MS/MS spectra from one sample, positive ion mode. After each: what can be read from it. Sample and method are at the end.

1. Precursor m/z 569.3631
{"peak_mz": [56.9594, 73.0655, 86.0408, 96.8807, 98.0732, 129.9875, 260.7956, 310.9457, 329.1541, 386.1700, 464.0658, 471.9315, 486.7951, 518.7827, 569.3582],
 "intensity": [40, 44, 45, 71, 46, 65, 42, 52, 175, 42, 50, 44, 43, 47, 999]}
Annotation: Not annotated. Eluted at 13.3 min.

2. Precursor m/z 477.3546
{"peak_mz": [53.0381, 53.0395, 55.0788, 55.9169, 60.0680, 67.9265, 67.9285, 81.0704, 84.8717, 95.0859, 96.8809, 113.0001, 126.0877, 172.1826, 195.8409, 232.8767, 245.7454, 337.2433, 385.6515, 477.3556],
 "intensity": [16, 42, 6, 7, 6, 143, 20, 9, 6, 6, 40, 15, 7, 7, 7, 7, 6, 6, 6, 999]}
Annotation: No annotation. Eluted at 11.8 min.

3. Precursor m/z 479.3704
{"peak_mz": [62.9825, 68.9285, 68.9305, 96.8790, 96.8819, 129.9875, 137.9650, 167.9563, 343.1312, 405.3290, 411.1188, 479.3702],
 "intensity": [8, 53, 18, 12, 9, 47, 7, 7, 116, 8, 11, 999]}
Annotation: Not annotated. Eluted at 12.1 min.

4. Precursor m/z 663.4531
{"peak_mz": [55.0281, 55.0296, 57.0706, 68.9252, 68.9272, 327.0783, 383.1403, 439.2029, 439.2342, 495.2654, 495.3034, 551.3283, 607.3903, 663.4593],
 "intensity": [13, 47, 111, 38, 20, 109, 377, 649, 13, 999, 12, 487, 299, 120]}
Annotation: Not annotated. Eluted at 12.7 min.

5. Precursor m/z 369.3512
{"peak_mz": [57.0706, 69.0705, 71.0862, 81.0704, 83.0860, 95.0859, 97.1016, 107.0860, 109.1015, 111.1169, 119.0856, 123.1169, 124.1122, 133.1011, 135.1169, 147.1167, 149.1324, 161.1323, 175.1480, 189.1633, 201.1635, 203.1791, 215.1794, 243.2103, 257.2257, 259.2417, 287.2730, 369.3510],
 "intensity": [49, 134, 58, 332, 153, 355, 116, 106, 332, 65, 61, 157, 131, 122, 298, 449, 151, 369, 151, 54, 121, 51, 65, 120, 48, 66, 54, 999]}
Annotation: Ion formula C27H45+; adduct and structure open. Confidence 1.00. Eluted at 12.2 min.
Peak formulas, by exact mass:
369.3510 = C27H45+ (precursor)
287.2730 = C21H35+
259.2417 = C19H31+
243.2103 = C18H27+
215.1794 = C16H23+
203.1791 = C15H23+
201.1635 = C15H21+
189.1633 = C14H21+
175.1480 = C13H19+
161.1323 = C12H17+
149.1324 = C11H17+
147.1167 = C11H15+
135.1169 = C10H15+
133.1011 = C10H13+
123.1169 = C9H15+
119.0856 = C9H11+
111.1169 = C8H15+
109.1015 = C8H13+
107.0860 = C8H11+
97.1016 = C7H13+
95.0859 = C7H11+
83.0860 = C6H11+
81.0704 = C6H9+
71.0862 = C5H11+
69.0705 = C5H9+
57.0706 = C4H9+
Candidates, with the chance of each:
Cholestan-3-One, CC(C)CCCC(C)C1CCC2C3CCC4CC(=O)CCC4(C)C3CCC12C as [M+H-H2O]+, p=0.18
5-beta-cholestan-3-beta,6-beta-diol, CC(C)CCCC(C)C1CCC2C3CC(O)C4CC(O)CCC4(C)C3CCC12C as [M+H-2H2O]+, p=0.07
5beta-cholestane-3alpha,7alpha-diol, CC(C)CCCC(C)C1CCC2C3C(O)CC4CC(O)CCC4(C)C3CCC12C as [M+H-2H2O]+, p=0.06
5alpha-Hydroxycholesterol, CC(C)CCCC(C)C1CCC2C3CCC4(O)CC(O)CCC4(C)C3CCC12C as [M+H-2H2O]+, p=0.06
CC(C)CCCC(C)C1CCC2C3CCC4CC(O)CC(O)C4(C)C3CCC12C as [M+H-2H2O]+, p=0.05
not listed, p=0.58

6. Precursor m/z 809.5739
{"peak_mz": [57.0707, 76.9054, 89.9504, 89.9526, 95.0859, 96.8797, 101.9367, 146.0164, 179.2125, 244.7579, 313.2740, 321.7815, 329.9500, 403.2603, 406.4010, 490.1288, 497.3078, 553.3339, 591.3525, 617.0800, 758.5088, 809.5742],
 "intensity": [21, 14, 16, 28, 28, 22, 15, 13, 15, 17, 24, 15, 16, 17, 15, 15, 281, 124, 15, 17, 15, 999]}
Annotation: Unknown. Eluted at 12.8 min.

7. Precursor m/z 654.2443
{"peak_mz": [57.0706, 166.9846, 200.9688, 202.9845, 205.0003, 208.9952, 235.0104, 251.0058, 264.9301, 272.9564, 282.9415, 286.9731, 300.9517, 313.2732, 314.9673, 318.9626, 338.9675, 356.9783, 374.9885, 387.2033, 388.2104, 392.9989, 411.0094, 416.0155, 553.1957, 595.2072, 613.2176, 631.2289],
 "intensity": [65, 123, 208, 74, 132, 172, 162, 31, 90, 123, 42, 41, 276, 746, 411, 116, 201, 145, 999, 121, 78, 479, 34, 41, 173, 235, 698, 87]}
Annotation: No confident match or formula. Eluted at 14.1 min.

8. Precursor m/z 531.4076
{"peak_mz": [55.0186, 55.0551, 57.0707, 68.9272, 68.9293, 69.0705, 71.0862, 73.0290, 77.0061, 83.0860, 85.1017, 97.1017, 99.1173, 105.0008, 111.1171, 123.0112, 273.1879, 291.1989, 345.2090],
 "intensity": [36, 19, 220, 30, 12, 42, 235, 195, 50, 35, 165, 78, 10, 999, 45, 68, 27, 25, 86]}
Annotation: C30H58O5S, [M+H]+: CCCCCCCCCCCCOC(=O)CCSCCC(=O)OCCCCCCC(O)CCCCC or an isomer (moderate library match). Chain isomers are possible. Eluted at 13.3 min.
Peak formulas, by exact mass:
291.1989 = C15H31O3S+
123.0112 = C3H7O3S+
111.1171 = C8H15+
105.0008 = C3H5O2S+
99.1173 = C7H15+
97.1017 = C7H13+
85.1017 = C6H13+
83.0860 = C6H11+
77.0061 = C2H5OS+
73.0290 = C3H5O2+
71.0862 = C5H11+

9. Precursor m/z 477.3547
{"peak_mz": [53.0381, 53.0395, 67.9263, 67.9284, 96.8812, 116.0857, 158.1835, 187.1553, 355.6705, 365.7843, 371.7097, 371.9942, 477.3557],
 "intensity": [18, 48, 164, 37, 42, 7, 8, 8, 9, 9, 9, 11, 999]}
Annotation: Unassigned. Eluted at 12.0 min.

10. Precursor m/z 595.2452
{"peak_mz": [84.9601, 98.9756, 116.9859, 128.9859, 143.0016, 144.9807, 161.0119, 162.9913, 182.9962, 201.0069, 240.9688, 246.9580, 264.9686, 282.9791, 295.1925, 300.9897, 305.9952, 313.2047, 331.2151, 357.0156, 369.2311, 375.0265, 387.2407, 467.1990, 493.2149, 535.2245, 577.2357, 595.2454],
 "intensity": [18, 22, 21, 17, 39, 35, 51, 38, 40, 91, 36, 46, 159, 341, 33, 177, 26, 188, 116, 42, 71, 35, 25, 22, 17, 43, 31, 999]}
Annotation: Unknown. Eluted at 14.2 min.

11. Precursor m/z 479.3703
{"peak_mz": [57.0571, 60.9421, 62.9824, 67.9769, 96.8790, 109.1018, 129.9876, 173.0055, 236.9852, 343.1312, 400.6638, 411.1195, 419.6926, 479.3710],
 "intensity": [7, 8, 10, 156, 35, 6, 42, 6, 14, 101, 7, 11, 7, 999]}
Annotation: No annotation. Eluted at 12.0 min.

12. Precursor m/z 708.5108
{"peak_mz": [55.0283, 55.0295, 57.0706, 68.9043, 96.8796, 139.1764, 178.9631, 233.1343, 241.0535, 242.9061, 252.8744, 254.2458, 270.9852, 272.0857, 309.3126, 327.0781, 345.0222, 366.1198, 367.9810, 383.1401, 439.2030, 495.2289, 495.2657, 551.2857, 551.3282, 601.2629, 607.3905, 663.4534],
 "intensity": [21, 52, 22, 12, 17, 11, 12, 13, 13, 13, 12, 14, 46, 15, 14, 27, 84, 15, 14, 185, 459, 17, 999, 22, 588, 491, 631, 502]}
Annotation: No annotation. Eluted at 12.7 min.

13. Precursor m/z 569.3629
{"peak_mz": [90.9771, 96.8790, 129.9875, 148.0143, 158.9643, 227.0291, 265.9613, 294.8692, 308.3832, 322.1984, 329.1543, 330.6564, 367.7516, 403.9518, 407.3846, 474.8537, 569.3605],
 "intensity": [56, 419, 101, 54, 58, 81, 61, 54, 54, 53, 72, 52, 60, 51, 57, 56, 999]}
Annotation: No annotation. Eluted at 13.4 min.

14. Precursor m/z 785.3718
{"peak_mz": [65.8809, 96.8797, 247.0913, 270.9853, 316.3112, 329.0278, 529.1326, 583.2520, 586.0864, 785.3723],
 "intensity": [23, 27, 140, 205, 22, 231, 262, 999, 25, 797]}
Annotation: Not annotated. Eluted at 12.4 min.

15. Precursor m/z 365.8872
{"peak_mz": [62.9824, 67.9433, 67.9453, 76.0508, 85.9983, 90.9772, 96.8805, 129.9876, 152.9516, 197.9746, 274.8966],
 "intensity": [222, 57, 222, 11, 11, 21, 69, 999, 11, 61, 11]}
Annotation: Unknown. Eluted at 12.2 min.

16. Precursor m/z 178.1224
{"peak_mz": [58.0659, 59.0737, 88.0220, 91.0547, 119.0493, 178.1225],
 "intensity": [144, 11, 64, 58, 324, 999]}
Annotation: Ion formula C11H16NO+; adduct and structure open. Confidence 1.00. Eluted at 14.0 min.
Peak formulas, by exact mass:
178.1225 = C11H16NO+ (precursor)
119.0493 = C8H7O+
91.0547 = C7H7+
58.0659 = C3H8N+
Candidates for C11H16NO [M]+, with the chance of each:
(3-formylphenyl)methyl-trimethylazanium, C[N+](C)(C)Cc1cccc(C=O)c1, p=0.34
(2-formylphenyl)methyl-trimethylazanium, C[N+](C)(C)Cc1ccccc1C=O, p=0.27
trimethyl(phenacyl)azanium, C[N+](C)(C)CC(=O)c1ccccc1, p=0.16
(4-formylphenyl)methyl-trimethylazanium, C[N+](C)(C)Cc1ccc(C=O)cc1, p=0.04
not listed, p=0.19

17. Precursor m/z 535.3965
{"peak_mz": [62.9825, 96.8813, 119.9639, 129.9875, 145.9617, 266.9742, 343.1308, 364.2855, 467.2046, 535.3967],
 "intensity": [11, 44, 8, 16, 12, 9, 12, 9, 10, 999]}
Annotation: No annotation. Eluted at 12.3 min.

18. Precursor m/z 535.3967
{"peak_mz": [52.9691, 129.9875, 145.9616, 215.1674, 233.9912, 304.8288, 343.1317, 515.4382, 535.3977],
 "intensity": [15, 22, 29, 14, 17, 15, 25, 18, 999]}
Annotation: Not annotated. Eluted at 12.2 min.

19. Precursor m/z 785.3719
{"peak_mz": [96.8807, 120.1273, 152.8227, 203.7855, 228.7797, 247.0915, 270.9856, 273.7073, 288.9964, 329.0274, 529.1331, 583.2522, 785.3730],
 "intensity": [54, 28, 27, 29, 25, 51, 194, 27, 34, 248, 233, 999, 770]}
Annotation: Unknown. Eluted at 12.3 min.

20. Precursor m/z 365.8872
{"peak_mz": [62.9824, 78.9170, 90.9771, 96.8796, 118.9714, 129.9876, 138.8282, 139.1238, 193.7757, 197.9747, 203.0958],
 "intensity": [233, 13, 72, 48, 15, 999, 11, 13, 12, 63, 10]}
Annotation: Not annotated. Eluted at 12.1 min.

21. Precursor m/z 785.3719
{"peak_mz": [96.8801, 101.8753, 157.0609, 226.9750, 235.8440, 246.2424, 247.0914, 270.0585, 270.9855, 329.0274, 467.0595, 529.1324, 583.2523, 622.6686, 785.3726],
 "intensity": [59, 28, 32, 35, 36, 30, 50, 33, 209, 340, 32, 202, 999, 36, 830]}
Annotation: No confident match or formula. Eluted at 12.2 min.

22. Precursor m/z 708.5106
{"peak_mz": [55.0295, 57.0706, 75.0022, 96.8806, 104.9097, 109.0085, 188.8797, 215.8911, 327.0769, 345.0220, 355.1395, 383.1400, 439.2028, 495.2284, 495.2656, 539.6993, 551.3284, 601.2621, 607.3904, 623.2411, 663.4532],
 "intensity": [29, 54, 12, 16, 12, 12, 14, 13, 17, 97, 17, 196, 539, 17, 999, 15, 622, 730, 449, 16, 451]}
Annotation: No confident match or formula. Eluted at 12.8 min.

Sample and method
Source given for the study: environmental samples
Acquired on: QExactive+
Sample metadata: material: seawater DOM extract (SPE PPL) mixed with algal extract; treatment: marine DOM only
Dataset: DOM LCMS Interlab Ring Trial - Lab 9
Tags: Interlab DOM LCMS ring trial
